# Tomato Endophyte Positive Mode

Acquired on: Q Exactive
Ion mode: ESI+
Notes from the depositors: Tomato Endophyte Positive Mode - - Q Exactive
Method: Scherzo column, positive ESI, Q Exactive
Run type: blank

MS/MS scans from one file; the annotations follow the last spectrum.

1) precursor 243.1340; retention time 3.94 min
84.045,"806" [C4H6NO+] / 84.081,"40" [C5H10N+] / 86.060,"55" [C4H8NO+] / 86.097,"999" [C5H12N+] / 129.066,"51" [C5H9N2O2+] / 132.066,"117" [C5H10NO3+] / 132.102,"460" [C6H14NO2+] / 141.066,"49" [C6H9N2O2+] / 197.129,"396" [C10H17N2O2+ (loss of CH2O2)] / 243.134,"82" [C11H19N2O4+ precursor]
2) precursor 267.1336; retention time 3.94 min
70.065,"93" [C4H8N+] / 74.060,"999" [C3H8NO+] / 81.034,"162" / 84.045,"64" [C4H6NO+] / 84.081,"107" [C5H10N+] / 85.040,"100" / 86.097,"118" [C5H12N+] / 108.044,"448" / 120.081,"698" [C8H10N+] / 129.102,"72" [C6H13N2O+] /
166.087,"514" [C9H12NO2+] / 203.079,"86" / 221.129,"327" [C12H17N2O2+ (loss of CH2O2)] / 249.123,"49" [C13H17N2O3+ (loss of H2O)] / 250.107,"54" / 267.134,"450" [C13H19N2O4+ precursor]
3) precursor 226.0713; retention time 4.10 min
80.050,"121" [C5H6N+] / 84.045,"124" [C4H6NO+] / 94.065,"164" [C6H8N+] / 97.028,"119" [C5H5O2+] / 105.070,"119" [C8H9+] / 106.065,"728" [C7H8N+] / 110.060,"113" [C6H8NO+] / 115.087,"168" / 122.060,"179" [C7H8NO+] / 124.076,"98" [C7H10NO+] /
126.055,"111" [C6H8NO2+] / 130.050,"132" [C5H8NO3+ (loss of C5H4O2)] / 134.060,"920" [C8H8NO+ (loss of C2H4O4)] / 134.096,"130" / 138.055,"922" [C7H8NO2+ (loss of C3H4O3)] / 152.071,"573" [C8H10NO2+ (loss of C2H2O3)] / 162.092,"352" / 168.066,"227" [C8H10NO3+ (loss of C2H2O2)] / 178.050,"765" [C9H8NO3+ (loss of CH4O2)] / 180.066,"999" [C9H10NO3+ (loss of CH2O2)] /
208.097,"109" / 226.071,"274" [C10H12NO5+ precursor]

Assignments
1 (243.1340): Ion formula C11H19N2O4+; adduct and structure open. Class: Carboxylic acids and derivatives.
2 (267.1336): [M+H]+ of C13H18N2O4. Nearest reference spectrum H-Thr-Phe-OH, CC(O)C(N)C(=O)NC(Cc1ccccc1)C(=O)O; the fit is partial, so an isomer is as likely. Belongs to Carboxylic acids and derivatives.
3 (226.0713): Ion formula C10H12NO5+; adduct and structure open.
